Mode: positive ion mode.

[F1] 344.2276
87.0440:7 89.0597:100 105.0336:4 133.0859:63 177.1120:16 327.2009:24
heptaethylene glycol, OCCOCCOCCOCCOCCOCCOCCO; C14H30O8, [M+NH4]+. No standard was run. Confidence 0.96. It comes off at 0.1 min.
Peaks: 327.2009 = C14H31O8+ (NH3 lost); 177.1120 = C8H17O4+; 133.0859 = C6H13O3+; 89.0597 = C4H9O2+; 87.0440 = C4H7O2+
Possible structures for C14H30O8 [M+NH4]+ (probability): heptaethylene glycol, OCCOCCOCCOCCOCCOCCOCCO (96%); something else (4%)

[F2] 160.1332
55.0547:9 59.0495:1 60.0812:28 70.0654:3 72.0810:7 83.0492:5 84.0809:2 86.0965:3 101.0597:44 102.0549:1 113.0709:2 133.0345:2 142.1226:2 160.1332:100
Ion formula C8H18NO2+; adduct and structure open. Confidence 1.00. It comes off at 0.3 min.
Peaks: 160.1332 = precursor; 142.1226 = C8H16NO+ (H2O lost); 101.0597 = C5H9O2+ (C3H9N lost); 86.0965 = C5H12N+ (C3H6O2 lost); 84.0809 = C5H10N+ (C3H8O2 lost); 83.0492 = C5H7O+ (C3H11NO lost); 72.0810 = C4H10N+ (C4H8O2 lost); 70.0654 = C4H8N+ (C4H10O2 lost); 60.0812 = C3H10N+; 55.0547 = C4H7+

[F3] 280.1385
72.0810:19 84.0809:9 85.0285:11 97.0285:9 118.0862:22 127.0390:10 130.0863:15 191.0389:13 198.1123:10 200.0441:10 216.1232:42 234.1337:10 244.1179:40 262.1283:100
C11H22NO7+; most likely C11H21NO7 as [M+H]+. No structure assigned. Confidence 0.98. It comes off at 0.3 min.
Peaks: 262.1283 = C11H20NO6+ (H2O lost); 244.1179 = C11H18NO5+ (2 H2O lost); 234.1337 = C10H20NO5+ (CH2O2 lost); 216.1232 = C10H18NO4+ (CH2O2 + H2O lost); 198.1123 = C10H16NO3+ (CH6O4 lost); 130.0863 = C6H12NO2+; 127.0390 = C6H7O3+; 118.0862 = C5H12NO2+; 97.0285 = C5H5O2+; 85.0285 = C4H5O2+; 84.0809 = C5H10N+; 72.0810 = C4H10N+
Possible structures for C11H21NO7 [M+H]+ (probability): N-(1-Deoxy-1-fructosyl)valine, CC(C)C(NCC1(O)OC(CO)C(O)C1O)C(=O)O (15%); CC(C)C(NCC(=O)C(O)C(O)C(O)CO)C(=O)O (8%); N-(1-deoxy-fructopyranos-1-yl)-valine betaine, CC(C)C(NCC1(O)OCC(O)C(O)C1O)C(=O)O (7%); something else (70%)

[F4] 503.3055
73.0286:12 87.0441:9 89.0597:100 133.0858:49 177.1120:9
Level 2: undecaethylene glycol | C22H46O12 | [M+H]+ | C(COCCOCCOCCOCCOCCOCCOCCOCCO)OCCOCCO. It comes off at 0.2 min.
Peaks: 177.1120 = C8H17O4+; 133.0858 = C6H13O3+; 89.0597 = C4H9O2+; 87.0441 = C4H7O2+

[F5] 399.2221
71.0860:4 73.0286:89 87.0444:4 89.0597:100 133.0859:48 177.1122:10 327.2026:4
C17H35O10+; most likely C17H34O10 as [M+H]+. No structure assigned. Confidence 0.93. It comes off at 0.1 min.
Peaks: 327.2026 = C14H31O8+ (C3H4O2 lost); 177.1122 = C8H17O4+; 133.0859 = C6H13O3+; 89.0597 = C4H9O2+; 87.0444 = C4H7O2+; 73.0286 = C3H5O2+; 71.0860 = C5H11+
Possible structures for C17H34O10 [M+H]+ (probability): O=COCCOCCOCCOCCOCCOCCOCCOCCO (in silico) (17%); O=C(O)CCOCCOCCOCCOCCOCCOCCOCCO (15%); something else (68%)

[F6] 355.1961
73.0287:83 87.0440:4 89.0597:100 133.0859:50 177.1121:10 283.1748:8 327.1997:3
C15H31O9+; most likely C15H30O9 as [M+H]+. No structure assigned. Confidence 0.98. It comes off at 0.1 min.
Peaks: 283.1748 = C12H27O7+ (C3H4O2 lost); 177.1121 = C8H17O4+; 133.0859 = C6H13O3+; 89.0597 = C4H9O2+; 87.0440 = C4H7O2+; 73.0287 = C3H5O2+
Possible structures for C15H30O9 [M+H]+ (probability): O=COCCOCCOCCOCCOCCOCCOCCO (in silico) (22%); something else (78%)

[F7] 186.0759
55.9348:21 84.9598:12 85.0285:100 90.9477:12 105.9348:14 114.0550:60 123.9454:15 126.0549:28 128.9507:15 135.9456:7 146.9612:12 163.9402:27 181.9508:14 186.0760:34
Ion formula C8H12NO4+; adduct and structure open. Confidence 0.99. It comes off at 0.1 min.
Peaks: 186.0760 = precursor; 126.0549 = C6H8NO2+ (C2H4O2 lost); 114.0550 = C5H8NO2+ (C3H4O2 lost); 85.0285 = C4H5O2+

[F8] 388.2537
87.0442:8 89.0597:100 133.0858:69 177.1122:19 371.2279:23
Octaethylene glycol, OCCOCCOCCOCCOCCOCCOCCOCCO; C16H34O9, [M+NH4]+. No standard was run. Confidence 0.91. It comes off at 0.2 min.
Peaks: 371.2279 = C16H35O9+ (NH3 lost); 177.1122 = C8H17O4+; 133.0858 = C6H13O3+; 89.0597 = C4H9O2+; 87.0442 = C4H7O2+
Possible structures for C16H34O9 [M+NH4]+ (probability): Octaethylene glycol, OCCOCCOCCOCCOCCOCCOCCOCCO (91%); something else (9%)

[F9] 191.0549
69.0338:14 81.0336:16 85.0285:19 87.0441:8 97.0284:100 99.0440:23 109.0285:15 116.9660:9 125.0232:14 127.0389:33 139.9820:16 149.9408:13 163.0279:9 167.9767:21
Ion formula C7H11O6+; adduct and structure open. Confidence 0.99. It comes off at 0.2 min.
Peaks: 127.0389 = C6H7O3+ (CH2O2 + H2O lost); 125.0232 = C6H5O3+ (CH6O3 lost); 109.0285 = C6H5O2+ (CH6O4 lost); 99.0440 = C5H7O2+ (C2H4O4 lost); 97.0284 = C5H5O2+ (C2H6O4 lost); 87.0441 = C4H7O2+; 85.0285 = C4H5O2+; 81.0336 = C5H5O+; 69.0338 = C4H5O+

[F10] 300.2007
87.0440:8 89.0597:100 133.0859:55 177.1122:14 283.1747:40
Hexaethylene glycol, OCCOCCOCCOCCOCCOCCO; C12H26O7, [M+NH4]+. No standard was run. Confidence 0.95. It comes off at 0.1 min.
Peaks: 283.1747 = C12H27O7+ (NH3 lost); 133.0859 = C6H13O3+; 89.0597 = C4H9O2+; 87.0440 = C4H7O2+
Possible structures for C12H26O7 [M+NH4]+ (probability): Hexaethylene glycol, OCCOCCOCCOCCOCCOCCO (95%); something else (5%)

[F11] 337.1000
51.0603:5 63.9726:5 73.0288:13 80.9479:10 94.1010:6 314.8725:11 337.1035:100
Unassigned. It comes off at 0.2 min.

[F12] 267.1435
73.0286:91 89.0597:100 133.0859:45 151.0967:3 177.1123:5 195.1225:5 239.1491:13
C11H23O7+; most likely C11H22O7 as [M+H]+. No structure assigned. Confidence 0.99. It comes off at 0.2 min.
Peaks: 239.1491 = C10H23O6+ (CO lost); 195.1225 = C8H19O5+ (C3H4O2 lost); 177.1123 = C8H17O4+ (C3H6O3 lost); 133.0859 = C6H13O3+; 89.0597 = C4H9O2+; 73.0286 = C3H5O2+
Possible structures for C11H22O7 [M+H]+ (probability): O=COCCOCCOCCOCCOCCO (in silico) (22%); something else (78%)

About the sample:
Source given for the study: environmental samples
MS platform: Q Exactive
Study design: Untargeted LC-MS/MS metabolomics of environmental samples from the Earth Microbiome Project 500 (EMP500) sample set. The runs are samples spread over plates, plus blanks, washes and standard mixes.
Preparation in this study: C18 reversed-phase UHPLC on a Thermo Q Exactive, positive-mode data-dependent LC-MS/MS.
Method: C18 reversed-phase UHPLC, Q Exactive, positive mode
Study: EMP 500 Metabolomics
Accession: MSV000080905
